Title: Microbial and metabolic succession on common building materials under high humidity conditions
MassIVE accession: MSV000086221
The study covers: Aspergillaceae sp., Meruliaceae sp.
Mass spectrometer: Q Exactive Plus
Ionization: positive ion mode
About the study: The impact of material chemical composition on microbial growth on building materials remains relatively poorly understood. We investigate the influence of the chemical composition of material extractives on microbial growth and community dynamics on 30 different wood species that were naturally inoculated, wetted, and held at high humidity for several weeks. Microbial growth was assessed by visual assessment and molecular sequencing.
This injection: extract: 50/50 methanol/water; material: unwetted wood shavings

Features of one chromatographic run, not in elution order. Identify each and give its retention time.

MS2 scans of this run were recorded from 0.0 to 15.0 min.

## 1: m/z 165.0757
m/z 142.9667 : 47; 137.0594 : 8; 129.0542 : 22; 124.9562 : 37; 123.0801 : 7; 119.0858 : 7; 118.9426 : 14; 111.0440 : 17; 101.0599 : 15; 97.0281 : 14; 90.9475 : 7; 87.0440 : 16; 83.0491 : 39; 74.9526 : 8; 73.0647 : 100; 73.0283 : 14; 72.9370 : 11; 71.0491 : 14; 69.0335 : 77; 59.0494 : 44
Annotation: C6H13O5+; most likely C6H12O5 as [M+H]+. No structure assigned. Retention time: 3.1 min.
Candidates for C6H12O5 [M+H]+, with the chance of each: 4% 2-o-methylxylose, COC(C=O)C(O)C(O)CO; 3% 3,3,4-trihydroxy-2-methoxypentanal, COC(C=O)C(O)(O)C(C)O; 3% 3-O-Methyl-xylose, COC(C(O)C=O)C(O)CO; 3% COC(C(=O)O)C(O)C(C)O (in silico); 87% none of these

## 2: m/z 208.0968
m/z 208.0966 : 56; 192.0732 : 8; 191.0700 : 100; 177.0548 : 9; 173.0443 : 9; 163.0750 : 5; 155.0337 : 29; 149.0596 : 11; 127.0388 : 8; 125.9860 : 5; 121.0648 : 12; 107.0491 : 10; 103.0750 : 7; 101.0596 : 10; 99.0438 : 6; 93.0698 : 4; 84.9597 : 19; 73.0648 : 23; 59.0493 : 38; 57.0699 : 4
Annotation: Ion formula C11H14NO3+; adduct and structure open. Retention time: 2.7 min.

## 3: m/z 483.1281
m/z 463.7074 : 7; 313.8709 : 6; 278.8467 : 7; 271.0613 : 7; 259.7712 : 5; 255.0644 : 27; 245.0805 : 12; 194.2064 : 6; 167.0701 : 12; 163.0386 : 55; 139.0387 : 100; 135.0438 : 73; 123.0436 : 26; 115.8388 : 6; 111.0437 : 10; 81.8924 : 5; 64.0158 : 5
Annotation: Precursor ion composition C25H23O10+; no structure assigned. Retention time: 3.4 min.

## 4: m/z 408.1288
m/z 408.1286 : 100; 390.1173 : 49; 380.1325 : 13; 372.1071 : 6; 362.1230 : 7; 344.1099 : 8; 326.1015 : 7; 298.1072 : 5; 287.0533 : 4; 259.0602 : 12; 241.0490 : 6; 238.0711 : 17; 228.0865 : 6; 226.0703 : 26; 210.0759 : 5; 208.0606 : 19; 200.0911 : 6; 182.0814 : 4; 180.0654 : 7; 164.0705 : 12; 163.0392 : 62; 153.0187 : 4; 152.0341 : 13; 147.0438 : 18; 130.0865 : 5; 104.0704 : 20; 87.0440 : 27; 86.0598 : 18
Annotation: Ion formula C19H22NO9+; adduct and structure open. Retention time: 3.0 min.

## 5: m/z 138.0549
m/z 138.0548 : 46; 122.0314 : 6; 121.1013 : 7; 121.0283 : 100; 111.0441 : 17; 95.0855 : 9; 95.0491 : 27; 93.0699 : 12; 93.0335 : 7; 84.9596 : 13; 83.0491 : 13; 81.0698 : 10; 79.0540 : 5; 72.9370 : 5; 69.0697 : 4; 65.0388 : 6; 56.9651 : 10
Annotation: Ion formula C7H8NO2+; adduct and structure open. Retention time: 2.7 min.

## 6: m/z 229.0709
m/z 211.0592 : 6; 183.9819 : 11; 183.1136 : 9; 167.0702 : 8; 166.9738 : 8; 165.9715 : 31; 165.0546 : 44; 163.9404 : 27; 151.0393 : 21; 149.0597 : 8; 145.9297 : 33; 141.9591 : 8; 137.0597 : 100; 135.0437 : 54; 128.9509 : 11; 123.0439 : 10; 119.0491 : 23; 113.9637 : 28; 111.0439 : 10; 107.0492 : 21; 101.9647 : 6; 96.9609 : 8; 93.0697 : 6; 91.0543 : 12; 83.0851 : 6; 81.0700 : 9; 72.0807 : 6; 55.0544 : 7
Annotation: Ion formula C10H13O6+; adduct and structure open. Retention time: 2.9 min.

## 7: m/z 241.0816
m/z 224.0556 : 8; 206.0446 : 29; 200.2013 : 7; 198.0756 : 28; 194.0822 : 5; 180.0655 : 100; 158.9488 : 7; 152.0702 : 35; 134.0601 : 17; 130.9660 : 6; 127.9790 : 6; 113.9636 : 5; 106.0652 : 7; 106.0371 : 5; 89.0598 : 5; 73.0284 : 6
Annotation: Ion formula C10H13N2O5+; adduct and structure open. Retention time: 2.5 min.

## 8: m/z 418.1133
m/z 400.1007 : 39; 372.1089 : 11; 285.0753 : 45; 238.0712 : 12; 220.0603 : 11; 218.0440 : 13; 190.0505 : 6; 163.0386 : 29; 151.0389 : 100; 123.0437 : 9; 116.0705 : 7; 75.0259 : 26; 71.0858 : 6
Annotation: Best ion formula, uncertain: C20H20NO9+. Retention time: 2.7 min.

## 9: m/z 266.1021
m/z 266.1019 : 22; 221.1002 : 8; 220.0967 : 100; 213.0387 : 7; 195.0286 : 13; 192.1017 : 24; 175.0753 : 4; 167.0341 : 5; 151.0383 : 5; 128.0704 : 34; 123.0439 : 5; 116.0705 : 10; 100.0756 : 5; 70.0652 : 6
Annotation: C13H16NO5+; most likely C13H15NO5 as [M+H]+. No structure assigned. Class: Carboxylic acids and derivatives. Retention time: 2.7 min.
Candidates for C13H15NO5 [M+H]+, with the chance of each: 20% O=C(CN1CCCC1C(=O)O)c1ccc(O)cc1O (in silico); 80% none of these

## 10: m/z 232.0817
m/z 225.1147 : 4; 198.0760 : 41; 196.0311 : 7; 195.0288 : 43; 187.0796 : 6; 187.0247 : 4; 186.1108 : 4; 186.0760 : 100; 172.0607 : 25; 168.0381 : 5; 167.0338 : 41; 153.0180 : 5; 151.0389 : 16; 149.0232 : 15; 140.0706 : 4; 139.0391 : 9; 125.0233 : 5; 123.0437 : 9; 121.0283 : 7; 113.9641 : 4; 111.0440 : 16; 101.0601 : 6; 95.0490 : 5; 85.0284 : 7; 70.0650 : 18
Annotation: C9H14NO6+; most likely C9H13NO6 as [M+H]+. No structure assigned. Class: Carboxylic acids and derivatives. Retention time: 2.5 min.
Candidates for C9H13NO6 [M+H]+, with the chance of each: 20% O=C(O)CC(C(=O)O)N1CCCC1C(=O)O; 3% O=C(O)C(O)CC(=O)N1CCCC1C(=O)O; 77% none of these

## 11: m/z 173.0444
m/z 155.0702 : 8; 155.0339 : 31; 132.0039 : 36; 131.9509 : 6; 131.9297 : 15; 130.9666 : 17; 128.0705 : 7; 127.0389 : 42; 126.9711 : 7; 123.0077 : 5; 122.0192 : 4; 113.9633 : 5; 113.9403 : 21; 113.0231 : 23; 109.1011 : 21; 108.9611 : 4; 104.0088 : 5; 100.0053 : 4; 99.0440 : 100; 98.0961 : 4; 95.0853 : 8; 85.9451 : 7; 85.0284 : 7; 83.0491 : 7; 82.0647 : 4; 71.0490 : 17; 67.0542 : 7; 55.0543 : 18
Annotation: Ion formula C7H9O5+; adduct and structure open. Retention time: 2.6 min.

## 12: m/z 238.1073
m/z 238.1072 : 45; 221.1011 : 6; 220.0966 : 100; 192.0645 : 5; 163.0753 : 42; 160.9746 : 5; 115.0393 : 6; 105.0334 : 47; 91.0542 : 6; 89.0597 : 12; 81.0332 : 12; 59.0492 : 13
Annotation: Ion formula C12H16NO4+; adduct and structure open. Retention time: 2.9 min.

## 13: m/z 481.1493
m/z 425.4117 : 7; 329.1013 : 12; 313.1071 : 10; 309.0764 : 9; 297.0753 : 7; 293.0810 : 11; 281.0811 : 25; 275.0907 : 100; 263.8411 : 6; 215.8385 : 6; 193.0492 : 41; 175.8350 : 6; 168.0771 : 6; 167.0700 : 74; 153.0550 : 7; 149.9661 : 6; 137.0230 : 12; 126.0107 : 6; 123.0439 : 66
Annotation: Level 4: C26H25O9+. Retention time: 3.0 min.

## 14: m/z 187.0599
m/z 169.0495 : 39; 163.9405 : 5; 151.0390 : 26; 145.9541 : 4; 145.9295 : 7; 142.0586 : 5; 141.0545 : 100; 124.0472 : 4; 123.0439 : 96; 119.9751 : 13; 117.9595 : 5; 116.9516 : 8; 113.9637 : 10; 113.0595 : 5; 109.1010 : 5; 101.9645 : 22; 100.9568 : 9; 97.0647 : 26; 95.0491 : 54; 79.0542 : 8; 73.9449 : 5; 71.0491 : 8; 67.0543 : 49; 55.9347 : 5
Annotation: C8H11O5+; most likely C8H10O5 as [M+H]+. No structure assigned. Retention time: 3.0 min.

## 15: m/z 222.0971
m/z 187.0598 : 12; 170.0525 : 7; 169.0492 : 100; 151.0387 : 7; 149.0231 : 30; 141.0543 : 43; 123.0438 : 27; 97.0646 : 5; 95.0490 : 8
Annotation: C8H16NO6+; most likely C8H12O6 as [M+NH4]+. No structure assigned. Retention time: 3.2 min.

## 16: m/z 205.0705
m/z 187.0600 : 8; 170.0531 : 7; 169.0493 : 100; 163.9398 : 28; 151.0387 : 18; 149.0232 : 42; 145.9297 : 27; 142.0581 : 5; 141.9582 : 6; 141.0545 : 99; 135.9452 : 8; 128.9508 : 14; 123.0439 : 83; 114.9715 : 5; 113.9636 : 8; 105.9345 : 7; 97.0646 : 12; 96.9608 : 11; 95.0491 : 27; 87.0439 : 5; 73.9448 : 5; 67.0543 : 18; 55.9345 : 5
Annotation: Ion formula C8H13O6+; adduct and structure open. Retention time: 3.0 min.
